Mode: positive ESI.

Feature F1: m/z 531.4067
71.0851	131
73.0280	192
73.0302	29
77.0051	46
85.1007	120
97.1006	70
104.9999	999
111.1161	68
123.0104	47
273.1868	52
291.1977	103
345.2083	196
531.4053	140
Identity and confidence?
[M+H]+ of C30H58O5S; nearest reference C(CCC)CCCCCCCCOC(=O)CCSCCC(=O)OCCCCCCC(O)CCCCC, or a close isomer. Chain, branch and double-bond positions are not determined. (Organic acids and derivatives / Carboxylic acids and derivatives). tR 1.6 min. Energy setting: 35.
Peaks: 71.0851 C5H11+; 73.0280 C3H5O2+; 77.0051 C2H5OS+; 85.1007 C6H13+; 97.1006 C7H13+; 104.9999 C3H5O2S+; 111.1161 C8H15+; 123.0104 C3H7O3S+; 273.1868 C15H29O2S+; 291.1977 C15H31O3S+; 345.2083 C18H33O4S+; 531.4053 C30H59O5S+ precursor

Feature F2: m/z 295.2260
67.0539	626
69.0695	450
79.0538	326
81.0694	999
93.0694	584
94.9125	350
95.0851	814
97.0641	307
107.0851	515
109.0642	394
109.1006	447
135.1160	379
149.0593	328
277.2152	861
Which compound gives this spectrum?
Ion formula C18H31O3+; adduct and structure open. Estimated probability 1.00. tR 1.9 min. Energy setting: 35.
Peaks: 67.0539 C5H7+; 69.0695 C5H9+; 79.0538 C6H7+; 81.0694 C6H9+; 93.0694 C7H9+; 95.0851 C7H11+; 97.0641 C6H9O+; 107.0851 C8H11+; 109.0642 C7H9O+; 109.1006 C8H13+; 135.1160 C10H15+; 149.0593 C9H9O2+; 277.2152 C18H29O2+ loss of H2O

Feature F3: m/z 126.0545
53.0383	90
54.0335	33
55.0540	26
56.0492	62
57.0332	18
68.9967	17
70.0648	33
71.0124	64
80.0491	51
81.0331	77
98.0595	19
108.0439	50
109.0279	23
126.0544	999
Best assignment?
Ion formula C6H8NO2+; adduct and structure open. Estimated probability 1.00. tR 2.0 min. Energy setting: 35.
Peaks: 53.0383 C4H5+ loss of C2H3NO2; 54.0335 C3H4N+ loss of C3H4O2; 55.0540 C4H7+ loss of C2HNO2; 56.0492 C3H6N+ loss of C3H2O2; 57.0332 C3H5O+ loss of C3H3NO; 68.9967 C3HO2+ loss of C3H7N; 70.0648 C4H8N+ loss of C2O2; 71.0124 C3H3O2+ loss of C3H5N; 80.0491 C5H6N+ loss of CH2O2; 81.0331 C5H5O+ loss of CH3NO; 98.0595 C5H8NO+ loss of CO; 108.0439 C6H6NO+ loss of H2O; 109.0279 C6H5O2+ loss of NH3; 126.0544 C6H8NO2+ precursor

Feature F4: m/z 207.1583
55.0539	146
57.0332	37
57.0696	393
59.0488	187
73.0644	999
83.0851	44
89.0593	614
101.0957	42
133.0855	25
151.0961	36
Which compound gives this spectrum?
C10H23O4+; most likely C10H22O4 as [M+H]+. No structure assigned. Class: Organooxygen compounds. Estimated probability 0.97. tR 1.9 min. Energy setting: 35.
Ranked candidates for C10H22O4 [M+H]+: COCC(C)OCC(C)OCC(C)O 23%; 3-[3-(3-methoxypropoxy)propoxy]propan-1-ol, COCCCOCCCOCCCO 5%; 1-[1-(2-methoxypropoxy)propan-2-yloxy]propan-2-ol, COC(C)COCC(C)OCC(C)O 3%; other 69%
Peaks: 55.0539 C4H7+; 57.0696 C4H9+; 59.0488 C3H7O+; 73.0644 C4H9O+; 83.0851 C6H11+; 89.0593 C4H9O2+; 101.0957 C6H13O+

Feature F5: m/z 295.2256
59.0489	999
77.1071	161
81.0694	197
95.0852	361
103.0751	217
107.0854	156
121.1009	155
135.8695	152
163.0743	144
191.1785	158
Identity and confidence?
Ion formula C18H31O3+; adduct and structure open. Estimated probability 0.97. tR 2.0 min. Energy setting: 35.
Ranked candidates for C18H30O3 [M+H]+: CC1(C)OC2CC3C(C)(C)CCCC3(C)C(C=O)C2(C)O1 32%; COC(=O)C1(C)CCCC2(C)C3CCCOC3(C)CCC12 5%; CC1(C)OCC2=CCC3C(C)(C)C(O)CCC3(C)C2CO1 5%; other 58%
Peaks: 59.0489 C3H7O+; 81.0694 C6H9+; 95.0852 C7H11+; 103.0751 C5H11O2+; 107.0854 C8H11+; 121.1009 C9H13+; 191.1785 C14H23+

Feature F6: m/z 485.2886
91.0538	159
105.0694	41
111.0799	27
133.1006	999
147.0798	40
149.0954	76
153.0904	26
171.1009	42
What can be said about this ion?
C29H40O6, [M+H]+: CCCc1ccc(C2OC(C(O)CO)C3OC(c4ccc(CCC)cc4)OC(CCC)C3O2)cc1 or an isomer (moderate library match). tR 1.8 min. Energy setting: 35.
Peaks: 91.0538 C7H7+; 105.0694 C8H9+; 111.0799 C7H11O+; 133.1006 C10H13+; 147.0798 C10H11O+; 149.0954 C10H13O+; 153.0904 C9H13O2+

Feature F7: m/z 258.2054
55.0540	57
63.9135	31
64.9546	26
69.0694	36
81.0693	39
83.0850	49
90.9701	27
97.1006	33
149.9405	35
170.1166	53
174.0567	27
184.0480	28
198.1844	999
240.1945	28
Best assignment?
C14H28NO3+; most likely C14H27NO3 as [M+H]+. No structure assigned. Estimated probability 0.97. tR 1.9 min. Energy setting: 35.
Ranked candidates for C14H27NO3 [M+H]+: 12-acetamidododecanoic acid, CC(=O)NCCCCCCCCCCCC(=O)O 16%; other 84%
Peaks: 55.0540 C4H7+; 83.0850 C6H11+; 170.1166 C9H16NO2+ loss of C5H12O; 198.1844 C12H24NO+ loss of C2H4O2

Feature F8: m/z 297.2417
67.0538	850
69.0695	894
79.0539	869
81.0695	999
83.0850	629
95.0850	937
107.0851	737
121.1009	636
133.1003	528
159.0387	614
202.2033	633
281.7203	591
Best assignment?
Ion formula C18H33O3+; adduct and structure open. Class: Fatty Acyls. Estimated probability 1.00. tR 1.8 min. Energy setting: 35.
Peaks: 67.0538 C5H7+; 69.0695 C5H9+; 79.0539 C6H7+; 81.0695 C6H9+; 83.0850 C6H11+; 95.0850 C7H11+; 107.0851 C8H11+; 121.1009 C9H13+; 133.1003 C10H13+

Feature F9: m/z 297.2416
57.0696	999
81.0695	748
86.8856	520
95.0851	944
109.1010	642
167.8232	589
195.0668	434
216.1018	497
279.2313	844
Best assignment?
Ion formula C18H33O3+; adduct and structure open. Estimated probability 0.97. tR 1.7 min. Energy setting: 35.
Peaks: 57.0696 C4H9+; 81.0695 C6H9+; 95.0851 C7H11+; 109.1010 C8H13+; 279.2313 C18H31O2+ loss of H2O

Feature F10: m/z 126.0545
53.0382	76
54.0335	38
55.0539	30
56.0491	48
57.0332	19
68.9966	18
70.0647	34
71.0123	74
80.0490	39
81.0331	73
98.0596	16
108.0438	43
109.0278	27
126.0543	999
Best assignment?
Ion formula C6H8NO2+; adduct and structure open. Estimated probability 1.00. tR 1.6 min. Energy setting: 35.
Peaks: 53.0382 C4H5+ loss of C2H3NO2; 54.0335 C3H4N+ loss of C3H4O2; 55.0539 C4H7+ loss of C2HNO2; 56.0491 C3H6N+ loss of C3H2O2; 57.0332 C3H5O+ loss of C3H3NO; 68.9966 C3HO2+ loss of C3H7N; 70.0647 C4H8N+ loss of C2O2; 71.0123 C3H3O2+ loss of C3H5N; 80.0490 C5H6N+ loss of CH2O2; 81.0331 C5H5O+ loss of CH3NO; 98.0596 C5H8NO+ loss of CO; 108.0438 C6H6NO+ loss of H2O; 109.0278 C6H5O2+ loss of NH3; 126.0543 C6H8NO2+ precursor

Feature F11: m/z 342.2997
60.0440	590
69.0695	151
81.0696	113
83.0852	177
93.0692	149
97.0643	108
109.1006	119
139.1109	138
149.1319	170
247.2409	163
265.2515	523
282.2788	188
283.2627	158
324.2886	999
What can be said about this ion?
C20H40NO3+; most likely C20H39NO3 as [M+H]+. No structure assigned. Estimated probability 0.94. tR 1.9 min. Energy setting: 35.
Peaks: 60.0440 C2H6NO+; 69.0695 C5H9+; 81.0696 C6H9+; 83.0852 C6H11+; 93.0692 C7H9+; 97.0643 C6H9O+; 109.1006 C8H13+; 139.1109 C9H15O+; 149.1319 C11H17+; 247.2409 C18H31+ loss of C2H9NO3; 265.2515 C18H33O+ loss of C2H7NO2; 283.2627 C18H35O2+ loss of C2H5NO; 324.2886 C20H38NO2+ loss of H2O

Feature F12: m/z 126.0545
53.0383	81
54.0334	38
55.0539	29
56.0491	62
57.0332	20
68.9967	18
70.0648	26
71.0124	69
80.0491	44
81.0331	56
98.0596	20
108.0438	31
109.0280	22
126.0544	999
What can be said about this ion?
C6H8NO2+; most likely C6H7NO2 as [M+H]+. No structure assigned. Estimated probability 0.99. tR 1.7 min. Energy setting: 35.
Ranked candidates for C6H7NO2 [M+H]+: 2-methyl-4H-1,4-oxazepin-5-one, CC1=CNC(=O)C=CO1 6%; Cc1occc(=O)c1N (in silico) 4%; Cc1c(N)occc1=O (in silico) 3%; other 87%
Peaks: 53.0383 C4H5+ loss of C2H3NO2; 54.0334 C3H4N+ loss of C3H4O2; 55.0539 C4H7+ loss of C2HNO2; 56.0491 C3H6N+ loss of C3H2O2; 57.0332 C3H5O+ loss of C3H3NO; 68.9967 C3HO2+ loss of C3H7N; 70.0648 C4H8N+ loss of C2O2; 71.0124 C3H3O2+ loss of C3H5N; 80.0491 C5H6N+ loss of CH2O2; 81.0331 C5H5O+ loss of CH3NO; 98.0596 C5H8NO+ loss of CO; 108.0438 C6H6NO+ loss of H2O; 109.0280 C6H5O2+ loss of NH3; 126.0544 C6H8NO2+ precursor

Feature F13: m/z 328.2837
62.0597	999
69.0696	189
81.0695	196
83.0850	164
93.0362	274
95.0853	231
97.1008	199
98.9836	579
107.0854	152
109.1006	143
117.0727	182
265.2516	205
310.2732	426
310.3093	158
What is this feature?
C19H38NO3+; most likely C19H37NO3 as [M+H]+. No structure assigned. Class: Organonitrogen compounds. Estimated probability 0.94. tR 1.8 min. Energy setting: 35.
Peaks: 62.0597 C2H8NO+; 69.0696 C5H9+; 81.0695 C6H9+; 83.0850 C6H11+; 95.0853 C7H11+; 97.1008 C7H13+; 107.0854 C8H11+; 109.1006 C8H13+; 265.2516 C18H33O+ loss of CH5NO2; 310.2732 C19H36NO2+ loss of H2O

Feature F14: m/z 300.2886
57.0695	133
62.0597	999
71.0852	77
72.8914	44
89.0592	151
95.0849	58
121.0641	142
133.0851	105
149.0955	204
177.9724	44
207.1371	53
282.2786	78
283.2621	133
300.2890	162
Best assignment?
N-acylethanolamine; NAE 16:0; C18H37NO2; [M+H]+. tR 1.8 min. Energy setting: 35.
Peaks: 57.0695 C4H9+; 62.0597 C2H8NO+; 71.0852 C5H11+; 95.0849 C7H11+; 282.2786 C18H36NO+ loss of H2O; 283.2621 C18H35O2+ loss of NH3; 300.2890 C18H38NO2+ precursor

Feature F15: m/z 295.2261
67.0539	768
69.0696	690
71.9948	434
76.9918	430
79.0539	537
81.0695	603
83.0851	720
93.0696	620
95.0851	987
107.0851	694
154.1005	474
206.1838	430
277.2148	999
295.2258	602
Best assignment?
Ion formula C18H31O3+; adduct and structure open. Estimated probability 0.99. tR 1.9 min. Energy setting: 35.
Peaks: 67.0539 C5H7+; 69.0696 C5H9+; 79.0539 C6H7+; 81.0695 C6H9+; 83.0851 C6H11+; 93.0696 C7H9+; 95.0851 C7H11+; 107.0851 C8H11+; 277.2148 C18H29O2+ loss of H2O; 295.2258 C18H31O3+ precursor

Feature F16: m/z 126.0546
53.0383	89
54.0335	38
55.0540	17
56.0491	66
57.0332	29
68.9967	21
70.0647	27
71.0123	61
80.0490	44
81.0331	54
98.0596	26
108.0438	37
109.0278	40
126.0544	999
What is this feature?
Ion formula C6H8NO2+; adduct and structure open. Estimated probability 1.00. tR 1.5 min. Energy setting: 35.
Peaks: 53.0383 C4H5+ loss of C2H3NO2; 54.0335 C3H4N+ loss of C3H4O2; 55.0540 C4H7+ loss of C2HNO2; 56.0491 C3H6N+ loss of C3H2O2; 57.0332 C3H5O+ loss of C3H3NO; 68.9967 C3HO2+ loss of C3H7N; 70.0647 C4H8N+ loss of C2O2; 71.0123 C3H3O2+ loss of C3H5N; 80.0490 C5H6N+ loss of CH2O2; 81.0331 C5H5O+ loss of CH3NO; 98.0596 C5H8NO+ loss of CO; 108.0438 C6H6NO+ loss of H2O; 109.0278 C6H5O2+ loss of NH3; 126.0544 C6H8NO2+ precursor

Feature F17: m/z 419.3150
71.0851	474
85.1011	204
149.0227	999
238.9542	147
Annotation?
Ion formula C26H43O4+; adduct and structure open. Class: Benzene and substituted derivatives. Estimated probability 1.00. tR 1.5 min. Energy setting: 35.
Ranked candidates for C26H42O4 [M+H]+: Diisononyl phthalate, CC(C)CCCCCCOC(=O)c1ccccc1C(=O)OCCCCCCC(C)C 30%; Maxacalcitol, C=C1C(=CC=C2CCCC3(C)C2CCC3C(C)OCCC(C)(C)O)CC(O)CC1O 3%; other 67%
Peaks: 71.0851 C5H11+; 85.1011 C6H13+; 149.0227 C8H5O3+

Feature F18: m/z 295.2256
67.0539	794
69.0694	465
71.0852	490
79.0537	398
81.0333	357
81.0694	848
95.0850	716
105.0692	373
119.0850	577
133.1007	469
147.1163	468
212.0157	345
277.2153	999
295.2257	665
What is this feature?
Ion formula C18H31O3+; adduct and structure open. Class: Fatty Acyls. Estimated probability 1.00. tR 1.8 min. Energy setting: 35.
Peaks: 67.0539 C5H7+; 69.0694 C5H9+; 71.0852 C5H11+; 79.0537 C6H7+; 81.0333 C5H5O+; 81.0694 C6H9+; 95.0850 C7H11+; 105.0692 C8H9+; 119.0850 C9H11+; 133.1007 C10H13+; 147.1163 C11H15+; 277.2153 C18H29O2+ loss of H2O; 295.2257 C18H31O3+ precursor

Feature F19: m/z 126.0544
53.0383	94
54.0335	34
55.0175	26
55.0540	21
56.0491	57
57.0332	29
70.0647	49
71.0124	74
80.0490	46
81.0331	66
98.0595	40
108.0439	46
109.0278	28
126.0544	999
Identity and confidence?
Ion formula C6H8NO2+; adduct and structure open. Estimated probability 1.00. tR 2.2 min. Energy setting: 35.
Peaks: 53.0383 C4H5+ loss of C2H3NO2; 54.0335 C3H4N+ loss of C3H4O2; 55.0175 C3H3O+ loss of C3H5NO; 55.0540 C4H7+ loss of C2HNO2; 56.0491 C3H6N+ loss of C3H2O2; 57.0332 C3H5O+ loss of C3H3NO; 70.0647 C4H8N+ loss of C2O2; 71.0124 C3H3O2+ loss of C3H5N; 80.0490 C5H6N+ loss of CH2O2; 81.0331 C5H5O+ loss of CH3NO; 98.0595 C5H8NO+ loss of CO; 108.0439 C6H6NO+ loss of H2O; 109.0278 C6H5O2+ loss of NH3; 126.0544 C6H8NO2+ precursor

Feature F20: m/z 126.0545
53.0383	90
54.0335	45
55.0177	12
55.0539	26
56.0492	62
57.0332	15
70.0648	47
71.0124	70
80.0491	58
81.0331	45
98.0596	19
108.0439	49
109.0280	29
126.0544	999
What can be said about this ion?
Ion formula C6H8NO2+; adduct and structure open. Estimated probability 1.00. tR 2.0 min. Energy setting: 35.
Peaks: 53.0383 C4H5+ loss of C2H3NO2; 54.0335 C3H4N+ loss of C3H4O2; 55.0177 C3H3O+ loss of C3H5NO; 55.0539 C4H7+ loss of C2HNO2; 56.0492 C3H6N+ loss of C3H2O2; 57.0332 C3H5O+ loss of C3H3NO; 70.0648 C4H8N+ loss of C2O2; 71.0124 C3H3O2+ loss of C3H5N; 80.0491 C5H6N+ loss of CH2O2; 81.0331 C5H5O+ loss of CH3NO; 98.0596 C5H8NO+ loss of CO; 108.0439 C6H6NO+ loss of H2O; 109.0280 C6H5O2+ loss of NH3; 126.0544 C6H8NO2+ precursor

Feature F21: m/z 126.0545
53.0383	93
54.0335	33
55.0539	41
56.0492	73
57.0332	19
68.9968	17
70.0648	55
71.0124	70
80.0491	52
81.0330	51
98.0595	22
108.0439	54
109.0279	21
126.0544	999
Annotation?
Ion formula C6H8NO2+; adduct and structure open. Possibly formed in the source. Estimated probability 1.00. tR 2.3 min. Energy setting: 35.
Peaks: 53.0383 C4H5+ loss of C2H3NO2; 54.0335 C3H4N+ loss of C3H4O2; 55.0539 C4H7+ loss of C2HNO2; 56.0492 C3H6N+ loss of C3H2O2; 57.0332 C3H5O+ loss of C3H3NO; 68.9968 C3HO2+ loss of C3H7N; 70.0648 C4H8N+ loss of C2O2; 71.0124 C3H3O2+ loss of C3H5N; 80.0491 C5H6N+ loss of CH2O2; 81.0330 C5H5O+ loss of CH3NO; 98.0595 C5H8NO+ loss of CO; 108.0439 C6H6NO+ loss of H2O; 109.0279 C6H5O2+ loss of NH3; 126.0544 C6H8NO2+ precursor

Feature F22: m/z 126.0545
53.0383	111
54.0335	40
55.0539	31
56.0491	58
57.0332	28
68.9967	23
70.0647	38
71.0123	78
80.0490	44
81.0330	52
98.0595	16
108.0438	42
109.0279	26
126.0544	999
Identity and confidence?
C6H8NO2+; most likely C6H7NO2 as [M+H]+. No structure assigned. Estimated probability 0.99. tR 1.6 min. Energy setting: 35.
Ranked candidates for C6H7NO2 [M+H]+: 2-methyl-4H-1,4-oxazepin-5-one, CC1=CNC(=O)C=CO1 6%; Cc1occc(=O)c1N (in silico) 4%; Cc1c(N)occc1=O (in silico) 3%; other 87%
Peaks: 53.0383 C4H5+ loss of C2H3NO2; 54.0335 C3H4N+ loss of C3H4O2; 55.0539 C4H7+ loss of C2HNO2; 56.0491 C3H6N+ loss of C3H2O2; 57.0332 C3H5O+ loss of C3H3NO; 68.9967 C3HO2+ loss of C3H7N; 70.0647 C4H8N+ loss of C2O2; 71.0123 C3H3O2+ loss of C3H5N; 80.0490 C5H6N+ loss of CH2O2; 81.0330 C5H5O+ loss of CH3NO; 98.0595 C5H8NO+ loss of CO; 108.0438 C6H6NO+ loss of H2O; 109.0279 C6H5O2+ loss of NH3; 126.0544 C6H8NO2+ precursor

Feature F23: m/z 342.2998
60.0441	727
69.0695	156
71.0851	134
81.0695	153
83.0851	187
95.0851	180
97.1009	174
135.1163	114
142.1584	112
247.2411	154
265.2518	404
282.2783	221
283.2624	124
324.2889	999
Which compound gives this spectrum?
C20H40NO3+; most likely C20H39NO3 as [M+H]+. No structure assigned. Estimated probability 0.97. tR 1.8 min. Energy setting: 35.
Peaks: 60.0441 C2H6NO+; 69.0695 C5H9+; 71.0851 C5H11+; 81.0695 C6H9+; 83.0851 C6H11+; 95.0851 C7H11+; 97.1009 C7H13+; 135.1163 C10H15+; 142.1584 C9H20N+; 247.2411 C18H31+ loss of C2H9NO3; 265.2518 C18H33O+ loss of C2H7NO2; 282.2783 C18H36NO+ loss of C2H4O2; 283.2624 C18H35O2+ loss of C2H5NO; 324.2889 C20H38NO2+ loss of H2O

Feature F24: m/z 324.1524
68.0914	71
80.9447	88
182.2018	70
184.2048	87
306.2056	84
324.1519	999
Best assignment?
Unassigned. tR 2.2 min. Energy setting: 35.

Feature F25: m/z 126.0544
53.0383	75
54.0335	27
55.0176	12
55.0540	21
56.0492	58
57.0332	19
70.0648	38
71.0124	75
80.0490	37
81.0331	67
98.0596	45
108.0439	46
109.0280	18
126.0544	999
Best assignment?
Ion formula C6H8NO2+; adduct and structure open. Estimated probability 1.00. tR 2.2 min. Energy setting: 35.
Peaks: 53.0383 C4H5+ loss of C2H3NO2; 54.0335 C3H4N+ loss of C3H4O2; 55.0176 C3H3O+ loss of C3H5NO; 55.0540 C4H7+ loss of C2HNO2; 56.0492 C3H6N+ loss of C3H2O2; 57.0332 C3H5O+ loss of C3H3NO; 70.0648 C4H8N+ loss of C2O2; 71.0124 C3H3O2+ loss of C3H5N; 80.0490 C5H6N+ loss of CH2O2; 81.0331 C5H5O+ loss of CH3NO; 98.0596 C5H8NO+ loss of CO; 108.0439 C6H6NO+ loss of H2O; 109.0280 C6H5O2+ loss of NH3; 126.0544 C6H8NO2+ precursor

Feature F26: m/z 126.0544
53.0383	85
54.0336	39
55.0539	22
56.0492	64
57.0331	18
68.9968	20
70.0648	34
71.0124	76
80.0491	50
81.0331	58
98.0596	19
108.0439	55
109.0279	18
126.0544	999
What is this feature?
C6H8NO2+; most likely C6H7NO2 as [M+H]+. No structure assigned. Estimated probability 0.99. tR 1.8 min. Energy setting: 35.
Ranked candidates for C6H7NO2 [M+H]+: 2-methyl-4H-1,4-oxazepin-5-one, CC1=CNC(=O)C=CO1 6%; Cc1occc(=O)c1N (in silico) 4%; Cc1c(N)occc1=O (in silico) 3%; other 87%
Peaks: 53.0383 C4H5+ loss of C2H3NO2; 54.0336 C3H4N+ loss of C3H4O2; 55.0539 C4H7+ loss of C2HNO2; 56.0492 C3H6N+ loss of C3H2O2; 57.0331 C3H5O+ loss of C3H3NO; 68.9968 C3HO2+ loss of C3H7N; 70.0648 C4H8N+ loss of C2O2; 71.0124 C3H3O2+ loss of C3H5N; 80.0491 C5H6N+ loss of CH2O2; 81.0331 C5H5O+ loss of CH3NO; 98.0596 C5H8NO+ loss of CO; 108.0439 C6H6NO+ loss of H2O; 109.0279 C6H5O2+ loss of NH3; 126.0544 C6H8NO2+ precursor

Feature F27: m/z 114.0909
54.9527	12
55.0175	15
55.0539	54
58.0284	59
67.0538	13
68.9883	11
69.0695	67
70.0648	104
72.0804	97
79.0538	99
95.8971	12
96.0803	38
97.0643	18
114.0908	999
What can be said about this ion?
Ion formula C6H12NO+; adduct and structure open. Estimated probability 1.00. tR 2.3 min. Energy setting: 35.
Peaks: 55.0175 C3H3O+ loss of C3H9N; 55.0539 C4H7+ loss of C2H5NO; 58.0284 C2H4NO+ loss of C4H8; 67.0538 C5H7+ loss of CH5NO; 69.0695 C5H9+ loss of CH3NO; 70.0648 C4H8N+ loss of C2H4O; 72.0804 C4H10N+ loss of C2H2O; 79.0538 C6H7+ loss of H2O + NH3; 96.0803 C6H10N+ loss of H2O; 97.0643 C6H9O+ loss of NH3; 114.0908 C6H12NO+ precursor

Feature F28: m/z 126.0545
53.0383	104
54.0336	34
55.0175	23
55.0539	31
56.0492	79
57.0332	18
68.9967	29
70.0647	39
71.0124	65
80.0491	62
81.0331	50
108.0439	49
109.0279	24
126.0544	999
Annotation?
C6H8NO2+; most likely C6H7NO2 as [M+H]+. No structure assigned. Estimated probability 0.99. tR 1.9 min. Energy setting: 35.
Ranked candidates for C6H7NO2 [M+H]+: 2-methyl-4H-1,4-oxazepin-5-one, CC1=CNC(=O)C=CO1 6%; Cc1occc(=O)c1N (in silico) 4%; Cc1c(N)occc1=O (in silico) 3%; other 87%
Peaks: 53.0383 C4H5+ loss of C2H3NO2; 54.0336 C3H4N+ loss of C3H4O2; 55.0175 C3H3O+ loss of C3H5NO; 55.0539 C4H7+ loss of C2HNO2; 56.0492 C3H6N+ loss of C3H2O2; 57.0332 C3H5O+ loss of C3H3NO; 68.9967 C3HO2+ loss of C3H7N; 70.0647 C4H8N+ loss of C2O2; 71.0124 C3H3O2+ loss of C3H5N; 80.0491 C5H6N+ loss of CH2O2; 81.0331 C5H5O+ loss of CH3NO; 108.0439 C6H6NO+ loss of H2O; 109.0279 C6H5O2+ loss of NH3; 126.0544 C6H8NO2+ precursor

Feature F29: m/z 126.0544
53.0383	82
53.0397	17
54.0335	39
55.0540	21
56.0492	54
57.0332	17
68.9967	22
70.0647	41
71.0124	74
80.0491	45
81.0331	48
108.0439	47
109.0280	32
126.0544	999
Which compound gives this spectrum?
Ion formula C6H8NO2+; adduct and structure open. Estimated probability 1.00. tR 2.1 min. Energy setting: 35.
Peaks: 53.0383 C4H5+ loss of C2H3NO2; 54.0335 C3H4N+ loss of C3H4O2; 55.0540 C4H7+ loss of C2HNO2; 56.0492 C3H6N+ loss of C3H2O2; 57.0332 C3H5O+ loss of C3H3NO; 68.9967 C3HO2+ loss of C3H7N; 70.0647 C4H8N+ loss of C2O2; 71.0124 C3H3O2+ loss of C3H5N; 80.0491 C5H6N+ loss of CH2O2; 81.0331 C5H5O+ loss of CH3NO; 108.0439 C6H6NO+ loss of H2O; 109.0280 C6H5O2+ loss of NH3; 126.0544 C6H8NO2+ precursor

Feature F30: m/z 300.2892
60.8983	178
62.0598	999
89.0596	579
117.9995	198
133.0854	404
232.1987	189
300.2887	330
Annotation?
N-acylethanolamine; NAE 16:0; C18H37NO2; [M+H]+. tR 1.9 min. Energy setting: 35.
Peaks: 62.0598 C2H8NO+; 300.2887 C18H38NO2+ precursor

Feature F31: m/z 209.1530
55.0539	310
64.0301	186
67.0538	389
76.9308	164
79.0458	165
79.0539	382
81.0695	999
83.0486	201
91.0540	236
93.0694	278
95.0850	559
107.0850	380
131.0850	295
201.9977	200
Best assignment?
Ion formula C13H21O2+; adduct and structure open. Estimated probability 1.00. tR 1.7 min. Energy setting: 35.
Peaks: 55.0539 C4H7+; 64.0301 C5H4+•; 67.0538 C5H7+; 79.0539 C6H7+; 81.0695 C6H9+; 83.0486 C5H7O+; 91.0540 C7H7+; 93.0694 C7H9+; 95.0850 C7H11+; 107.0850 C8H11+; 131.0850 C10H11+ loss of C3H10O2

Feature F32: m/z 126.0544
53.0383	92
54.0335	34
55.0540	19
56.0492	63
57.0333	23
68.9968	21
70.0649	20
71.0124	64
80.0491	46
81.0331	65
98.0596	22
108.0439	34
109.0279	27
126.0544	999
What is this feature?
C6H8NO2+; most likely C6H7NO2 as [M+H]+. No structure assigned. Estimated probability 0.99. tR 1.8 min. Energy setting: 35.
Ranked candidates for C6H7NO2 [M+H]+: 2-methyl-4H-1,4-oxazepin-5-one, CC1=CNC(=O)C=CO1 6%; Cc1occc(=O)c1N (in silico) 4%; Cc1c(N)occc1=O (in silico) 3%; other 87%
Peaks: 53.0383 C4H5+ loss of C2H3NO2; 54.0335 C3H4N+ loss of C3H4O2; 55.0540 C4H7+ loss of C2HNO2; 56.0492 C3H6N+ loss of C3H2O2; 57.0333 C3H5O+ loss of C3H3NO; 68.9968 C3HO2+ loss of C3H7N; 70.0649 C4H8N+ loss of C2O2; 71.0124 C3H3O2+ loss of C3H5N; 80.0491 C5H6N+ loss of CH2O2; 81.0331 C5H5O+ loss of CH3NO; 98.0596 C5H8NO+ loss of CO; 108.0439 C6H6NO+ loss of H2O; 109.0279 C6H5O2+ loss of NH3; 126.0544 C6H8NO2+ precursor

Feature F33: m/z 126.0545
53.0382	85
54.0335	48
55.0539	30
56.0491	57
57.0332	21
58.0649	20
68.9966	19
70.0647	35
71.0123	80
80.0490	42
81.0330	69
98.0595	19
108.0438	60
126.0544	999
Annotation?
C6H8NO2+; most likely C6H7NO2 as [M+H]+. No structure assigned. Estimated probability 0.99. tR 2.1 min. Energy setting: 35.
Ranked candidates for C6H7NO2 [M+H]+: 2-methyl-4H-1,4-oxazepin-5-one, CC1=CNC(=O)C=CO1 6%; Cc1occc(=O)c1N (in silico) 4%; Cc1c(N)occc1=O (in silico) 3%; other 87%
Peaks: 53.0382 C4H5+ loss of C2H3NO2; 54.0335 C3H4N+ loss of C3H4O2; 55.0539 C4H7+ loss of C2HNO2; 56.0491 C3H6N+ loss of C3H2O2; 57.0332 C3H5O+ loss of C3H3NO; 68.9966 C3HO2+ loss of C3H7N; 70.0647 C4H8N+ loss of C2O2; 71.0123 C3H3O2+ loss of C3H5N; 80.0490 C5H6N+ loss of CH2O2; 81.0330 C5H5O+ loss of CH3NO; 98.0595 C5H8NO+ loss of CO; 108.0438 C6H6NO+ loss of H2O; 126.0544 C6H8NO2+ precursor

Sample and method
Organism or sample type: Homo sapiens
MS platform: Obitrap ID-X Tribrid
Material: tibial bone
Time: 790 days post-mortem
Method: HILIC, positive ESI, metabolomics
Decomposition stage: Skeletonised
Clinical group: deceased body donor
Data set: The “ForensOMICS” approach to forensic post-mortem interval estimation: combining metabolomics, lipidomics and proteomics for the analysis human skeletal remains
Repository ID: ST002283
